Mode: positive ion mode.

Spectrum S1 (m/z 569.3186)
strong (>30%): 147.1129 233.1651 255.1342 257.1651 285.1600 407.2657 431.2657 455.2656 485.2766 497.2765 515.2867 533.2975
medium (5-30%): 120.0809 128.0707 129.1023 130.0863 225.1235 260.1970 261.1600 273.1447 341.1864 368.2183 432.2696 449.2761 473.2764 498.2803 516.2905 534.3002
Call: C27H45N4O9+; most likely C27H44N4O9 as [M+H]+. No structure assigned. RT = 2.8 min.
Annotated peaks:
128.0707: C6H10NO2+
130.0863: C6H12NO2+
147.1129: C6H15N2O2+
225.1235: C11H17N2O3+
233.1651: C14H21N2O+
255.1342: C12H19N2O4+
257.1651: C16H21N2O+
260.1970: C12H26N3O3+
261.1600: C15H21N2O2+
273.1447: C12H21N2O5+
285.1600: C17H21N2O2+
368.2183: C18H30N3O5+
407.2657: C21H35N4O4+
515.2867: C27H39N4O6+ (loss of 3 H2O)
533.2975: C27H41N4O7+ (loss of 2 H2O)

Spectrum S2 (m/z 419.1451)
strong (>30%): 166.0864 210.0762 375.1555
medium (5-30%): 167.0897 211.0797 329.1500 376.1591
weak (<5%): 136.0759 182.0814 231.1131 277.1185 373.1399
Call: Ion formula probably C20H23N2O8+. RT = 2.3 min.
Annotated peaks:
136.0759: C8H10NO+
166.0864: C9H12NO2+
210.0762: C10H12NO4+
329.1500: C18H21N2O4+ (loss of C2H2O4)
375.1555: C19H23N2O6+ (loss of CO2)

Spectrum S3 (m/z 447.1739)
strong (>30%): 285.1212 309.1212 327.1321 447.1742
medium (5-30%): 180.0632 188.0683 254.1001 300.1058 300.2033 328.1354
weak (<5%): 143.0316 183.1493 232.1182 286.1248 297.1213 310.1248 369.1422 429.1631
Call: C20H28N2NaO8+; most likely C20H28N2O8 as [M+Na]+. No structure assigned. RT = 2.7 min.
Annotated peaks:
143.0316: C4H8NaO4+
180.0632: C7H11NNaO3+
188.0683: C9H11NNaO2+
254.1001: C10H17NNaO5+
285.1212: C14H18N2NaO3+
300.1058: C11H19NNaO7+
309.1212: C16H18N2NaO3+
327.1321: C16H20N2NaO4+
447.1742: C20H28N2NaO8+ precursor

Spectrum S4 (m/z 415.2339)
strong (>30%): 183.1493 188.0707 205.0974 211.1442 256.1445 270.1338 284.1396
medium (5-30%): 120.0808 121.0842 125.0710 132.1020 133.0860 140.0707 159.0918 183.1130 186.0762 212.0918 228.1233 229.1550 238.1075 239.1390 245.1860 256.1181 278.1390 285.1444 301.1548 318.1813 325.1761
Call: C22H31N4O4+; most likely C22H30N4O4 as [M+H]+. No structure assigned. RT = 3.3 min.
Annotated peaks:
125.0710: C6H9N2O+
132.1020: C6H14NO2+
140.0707: C7H10NO2+
159.0918: C10H11N2+
183.1130: C9H15N2O2+
183.1493: C10H19N2O+
186.0762: C8H12NO4+
188.0707: C11H10NO2+
205.0974: C11H13N2O2+
211.1442: C11H19N2O2+
212.0918: C10H14NO4+
228.1233: C11H18NO4+
229.1550: C11H21N2O3+
238.1075: C12H16NO4+
239.1390: C12H19N2O3+
245.1860: C12H25N2O3+
256.1445: C15H18N3O+
278.1390: C15H20NO4+
284.1396: C16H18N3O2+
301.1548: C17H21N2O3+
318.1813: C17H24N3O3+ (loss of C5H7NO)

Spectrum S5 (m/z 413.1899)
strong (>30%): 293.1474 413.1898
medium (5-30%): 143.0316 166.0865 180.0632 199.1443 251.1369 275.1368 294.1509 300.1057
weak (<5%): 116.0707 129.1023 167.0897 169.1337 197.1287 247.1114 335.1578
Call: C17H30N2NaO8+; most likely C17H30N2O8 as [M+Na]+. No structure assigned. RT = 2.4 min.
Annotated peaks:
143.0316: C4H8NaO4+
166.0865: C9H12NO2+
169.1337: C9H17N2O+
180.0632: C7H11NNaO3+
197.1287: C10H17N2O2+
199.1443: C10H19N2O2+
251.1369: C11H20N2NaO3+
275.1368: C13H20N2NaO3+
293.1474: C13H22N2NaO4+
300.1057: C11H19NNaO7+
413.1898: C17H30N2NaO8+ precursor

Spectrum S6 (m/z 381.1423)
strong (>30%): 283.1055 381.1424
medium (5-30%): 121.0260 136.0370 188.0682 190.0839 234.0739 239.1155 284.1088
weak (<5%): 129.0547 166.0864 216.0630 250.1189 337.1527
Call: C19H22N2NaO5+; most likely C19H22N2O5 as [M+Na]+. No structure assigned. RT = 3.5 min.
Annotated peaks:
121.0260: C5H6NaO2+
136.0370: C5H7NNaO2+
188.0682: C9H11NNaO2+
190.0839: C9H13NNaO2+
234.0739: C10H13NNaO4+
239.1155: C13H16N2NaO+
283.1055: C14H16N2NaO3+ (loss of C5H6O2)
337.1527: C18H22N2NaO3+ (loss of CO2)
381.1424: C19H22N2NaO5+ precursor

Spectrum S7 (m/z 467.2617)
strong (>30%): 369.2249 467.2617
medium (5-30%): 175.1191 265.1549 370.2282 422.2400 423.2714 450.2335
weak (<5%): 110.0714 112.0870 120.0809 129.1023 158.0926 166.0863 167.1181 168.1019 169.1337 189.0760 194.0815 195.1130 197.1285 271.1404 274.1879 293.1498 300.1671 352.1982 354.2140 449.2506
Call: Ion formula probably C21H35N6O6+. RT = 2.7 min.
Annotated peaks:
158.0926: C6H12N3O2+
166.0863: C9H12NO2+
167.1181: C9H15N2O+
168.1019: C9H14NO2+
169.1337: C9H17N2O+
175.1191: C6H15N4O2+
189.0760: C8H13O5+
195.1130: C10H15N2O2+
197.1285: C10H17N2O2+
265.1549: C14H21N2O3+
271.1404: C11H19N4O4+
293.1498: C15H21N2O4+
300.1671: C12H22N5O4+
354.2140: C16H28N5O4+
369.2249: C16H29N6O4+ (loss of C5H6O2)
422.2400: C20H32N5O5+ (loss of CH3NO)
423.2714: C20H35N6O4+ (loss of CO2)
449.2506: C21H33N6O5+ (loss of H2O)
450.2335: C21H32N5O6+ (loss of NH3)
467.2617: C21H35N6O6+ precursor

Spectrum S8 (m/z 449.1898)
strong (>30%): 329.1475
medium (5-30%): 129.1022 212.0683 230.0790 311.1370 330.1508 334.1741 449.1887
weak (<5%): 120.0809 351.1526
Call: C20H30N2NaO8+; most likely C20H30N2O8 as [M+Na]+. No structure assigned. Another ion of the same compound would help confirm this. RT = 3.0 min.
Annotated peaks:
212.0683: C11H11NNaO2+
230.0790: C11H13NNaO3+
311.1370: C16H20N2NaO3+
329.1475: C16H22N2NaO4+
449.1887: C20H30N2NaO8+ precursor

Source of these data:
Mass spectrometer: Q Exactive
Run details: extract: methanol-water (1:1); method: C18 reverse phase, positive mode, Q Exactive; run type: medium control
Title: Populus trees 153 microbial isolates
